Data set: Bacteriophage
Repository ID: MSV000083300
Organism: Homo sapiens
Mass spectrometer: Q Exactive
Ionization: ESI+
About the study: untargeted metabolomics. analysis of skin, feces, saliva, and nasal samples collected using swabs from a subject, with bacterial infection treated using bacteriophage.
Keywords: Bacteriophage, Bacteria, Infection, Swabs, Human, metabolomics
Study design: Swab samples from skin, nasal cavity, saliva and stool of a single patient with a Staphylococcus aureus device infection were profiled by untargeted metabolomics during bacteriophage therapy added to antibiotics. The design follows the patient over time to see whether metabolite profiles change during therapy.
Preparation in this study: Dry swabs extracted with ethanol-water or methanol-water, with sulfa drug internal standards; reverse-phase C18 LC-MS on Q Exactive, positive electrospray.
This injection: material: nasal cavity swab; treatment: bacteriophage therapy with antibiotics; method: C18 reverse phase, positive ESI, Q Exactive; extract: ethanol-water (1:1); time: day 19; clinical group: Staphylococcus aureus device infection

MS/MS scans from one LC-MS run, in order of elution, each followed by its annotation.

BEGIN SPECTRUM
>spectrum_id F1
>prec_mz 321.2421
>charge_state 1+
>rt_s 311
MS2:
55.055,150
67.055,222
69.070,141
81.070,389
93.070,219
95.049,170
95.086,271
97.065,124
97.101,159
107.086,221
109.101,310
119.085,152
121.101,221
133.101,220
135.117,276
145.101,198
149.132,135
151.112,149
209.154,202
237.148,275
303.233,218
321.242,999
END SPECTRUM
Likely formula C20H32O3 ([M+H]+, ion C20H33O3+). Confidence 0.85.
Peak formulas, by exact mass: 321.242 C20H33O3+ (precursor) | 303.233 C20H31O2+ (H2O lost) | 237.148 C14H21O3+ (C6H12 lost) | 209.154 C13H21O2+ | 151.112 C10H15O+ | 149.132 C11H17+ | 145.101 C11H13+ | 135.117 C10H15+ | 133.101 C10H13+ | 121.101 C9H13+ | 119.085 C9H11+ | 109.101 C8H13+ | 107.086 C8H11+ | 97.101 C7H13+ | 97.065 C6H9O+ | 95.086 C7H11+ | 95.049 C6H7O+ | 93.070 C7H9+ | 81.070 C6H9+ | 69.070 C5H9+ | 67.055 C5H7+ | 55.055 C4H7+

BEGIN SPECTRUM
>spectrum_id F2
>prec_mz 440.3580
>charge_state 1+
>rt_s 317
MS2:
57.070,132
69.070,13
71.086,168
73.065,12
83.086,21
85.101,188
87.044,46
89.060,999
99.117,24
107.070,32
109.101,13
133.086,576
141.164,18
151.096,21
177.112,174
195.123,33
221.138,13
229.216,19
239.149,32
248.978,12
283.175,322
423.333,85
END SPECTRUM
Likely formula C22H46O7 ([M+NH4]+, ion C22H50NO7+). Class: Organooxygen compounds. Confidence 0.97.
Possible structures for C22H46O7 [M+NH4]+ (probability): CCCCCCCCCCOCCOCCOCCOCCOCCOCCO 0.45 | CC(C)CCCCCCCOCCOCCOCCOCCOCCOCCO 0.06 | none of these 0.49
Peak formulas, by exact mass: 283.175 C12H27O7+ | 177.112 C8H17O4+ | 133.086 C6H13O3+ | 89.060 C4H9O2+ | 87.044 C4H7O2+ | 85.101 C6H13+ | 71.086 C5H11+ | 57.070 C4H9+

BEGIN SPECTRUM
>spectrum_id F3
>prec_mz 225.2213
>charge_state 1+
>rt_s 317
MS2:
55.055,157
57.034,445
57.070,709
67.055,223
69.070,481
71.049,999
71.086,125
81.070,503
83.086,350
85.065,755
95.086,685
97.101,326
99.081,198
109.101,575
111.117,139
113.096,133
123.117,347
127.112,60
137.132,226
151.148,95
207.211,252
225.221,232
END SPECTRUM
The ion is C15H29O+. Confidence 1.00.
Peak formulas, by exact mass: 225.221 C15H29O+ (precursor) | 207.211 C15H27+ (H2O lost) | 151.148 C11H19+ (C4H10O lost) | 137.132 C10H17+ (C5H12O lost) | 127.112 C8H15O+ (C7H14 lost) | 123.117 C9H15+ | 113.096 C7H13O+ | 111.117 C8H15+ | 109.101 C8H13+ | 99.081 C6H11O+ | 97.101 C7H13+ | 95.086 C7H11+ | 85.065 C5H9O+ | 83.086 C6H11+ | 81.070 C6H9+ | 71.086 C5H11+ | 71.049 C4H7O+ | 69.070 C5H9+ | 67.055 C5H7+ | 57.070 C4H9+ | 57.034 C3H5O+ | 55.055 C4H7+

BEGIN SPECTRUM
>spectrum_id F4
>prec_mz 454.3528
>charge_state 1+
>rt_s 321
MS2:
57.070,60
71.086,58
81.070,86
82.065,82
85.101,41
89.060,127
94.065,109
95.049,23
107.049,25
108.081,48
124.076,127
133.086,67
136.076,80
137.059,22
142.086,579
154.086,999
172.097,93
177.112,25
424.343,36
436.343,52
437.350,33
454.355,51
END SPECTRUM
Tentative composition C26H48NO5+. Another ion of the same compound would help confirm this. Confidence 0.88.
Peak formulas, by exact mass: 454.355 C26H48NO5+ (precursor) | 436.343 C26H46NO4+ (H2O lost) | 172.097 C8H14NO3+ | 154.086 C8H12NO2+ | 142.086 C7H12NO2+ | 136.076 C8H10NO+ | 124.076 C7H10NO+ | 108.081 C7H10N+ | 94.065 C6H8N+ | 85.101 C6H13+ | 82.065 C5H8N+ | 81.070 C6H9+ | 71.086 C5H11+ | 57.070 C4H9+

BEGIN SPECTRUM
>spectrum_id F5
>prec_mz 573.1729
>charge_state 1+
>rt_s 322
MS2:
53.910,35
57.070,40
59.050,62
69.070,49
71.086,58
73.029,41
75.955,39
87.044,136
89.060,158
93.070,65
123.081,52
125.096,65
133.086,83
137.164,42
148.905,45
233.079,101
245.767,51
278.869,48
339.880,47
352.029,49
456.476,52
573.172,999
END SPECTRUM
Likely formula C30H30O10 ([M+Na]+, ion C30H30NaO10+). Another ion of the same compound would help confirm this. Confidence 0.92.
Peak formulas, by exact mass: 573.172 C30H30NaO10+ (precursor) | 233.079 C11H14NaO4+ | 133.086 C6H13O3+ | 125.096 C8H13O+ | 123.081 C8H11O+ | 93.070 C7H9+ | 89.060 C4H9O2+ | 87.044 C4H7O2+ | 73.029 C3H5O2+ | 71.086 C5H11+ | 69.070 C5H9+ | 59.050 C3H7O+ | 57.070 C4H9+

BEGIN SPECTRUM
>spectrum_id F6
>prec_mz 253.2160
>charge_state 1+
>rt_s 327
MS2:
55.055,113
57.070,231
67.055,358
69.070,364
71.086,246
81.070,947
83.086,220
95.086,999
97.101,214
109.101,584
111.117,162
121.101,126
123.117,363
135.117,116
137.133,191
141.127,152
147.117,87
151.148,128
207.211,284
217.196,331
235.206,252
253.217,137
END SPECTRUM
The ion is C16H29O2+. Class: Fatty Acyls. Confidence 1.00.
Peak formulas, by exact mass: 253.217 C16H29O2+ (precursor) | 235.206 C16H27O+ (H2O lost) | 217.196 C16H25+ (2 H2O lost) | 207.211 C15H27+ (CH2O2 lost) | 151.148 C11H19+ | 141.127 C9H17O+ | 137.133 C10H17+ | 135.117 C10H15+ | 123.117 C9H15+ | 121.101 C9H13+ | 111.117 C8H15+ | 109.101 C8H13+ | 97.101 C7H13+ | 95.086 C7H11+ | 83.086 C6H11+ | 81.070 C6H9+ | 71.086 C5H11+ | 69.070 C5H9+ | 67.055 C5H7+ | 57.070 C4H9+ | 55.055 C4H7+

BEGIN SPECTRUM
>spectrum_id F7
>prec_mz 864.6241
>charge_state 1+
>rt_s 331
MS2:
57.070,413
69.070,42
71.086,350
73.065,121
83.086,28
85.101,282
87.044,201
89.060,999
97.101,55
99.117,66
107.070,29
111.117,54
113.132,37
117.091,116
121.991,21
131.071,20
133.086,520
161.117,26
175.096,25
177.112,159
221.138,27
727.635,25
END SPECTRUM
Likely formula C42H86O16 ([M+NH4]+, ion C42H90NO16+). Class: Organooxygen compounds. Confidence 0.90.
Possible structures for C42H86O16 [M+NH4]+ (probability): CCCCCCCCCCCCOCCOCCOCCOCCOCCOCCOCCOCCOCCOCCOCCOCCOCCOCCOCCO 0.30 | none of these 0.70
Peak formulas, by exact mass: 177.112 C8H17O4+ | 133.086 C6H13O3+ | 117.091 C6H13O2+ | 111.117 C8H15+ | 99.117 C7H15+ | 97.101 C7H13+ | 89.060 C4H9O2+ | 87.044 C4H7O2+ | 85.101 C6H13+ | 73.065 C4H9O+ | 71.086 C5H11+ | 69.070 C5H9+ | 57.070 C4H9+

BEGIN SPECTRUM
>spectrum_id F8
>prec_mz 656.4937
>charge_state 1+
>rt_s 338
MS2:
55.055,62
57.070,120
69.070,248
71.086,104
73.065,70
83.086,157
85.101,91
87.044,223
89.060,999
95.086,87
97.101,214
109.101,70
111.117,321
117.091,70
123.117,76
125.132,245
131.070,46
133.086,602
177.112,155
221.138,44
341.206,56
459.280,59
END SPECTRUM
Likely formula C33H66O11 ([M+NH4]+, ion C33H70NO11+). Confidence 0.98.
Peak formulas, by exact mass: 459.280 C20H43O11+ | 221.138 C10H21O5+ | 177.112 C8H17O4+ | 133.086 C6H13O3+ | 131.070 C6H11O3+ | 125.132 C9H17+ | 123.117 C9H15+ | 117.091 C6H13O2+ | 111.117 C8H15+ | 109.101 C8H13+ | 97.101 C7H13+ | 95.086 C7H11+ | 89.060 C4H9O2+ | 87.044 C4H7O2+ | 85.101 C6H13+ | 83.086 C6H11+ | 73.065 C4H9O+ | 71.086 C5H11+ | 69.070 C5H9+ | 57.070 C4H9+ | 55.055 C4H7+
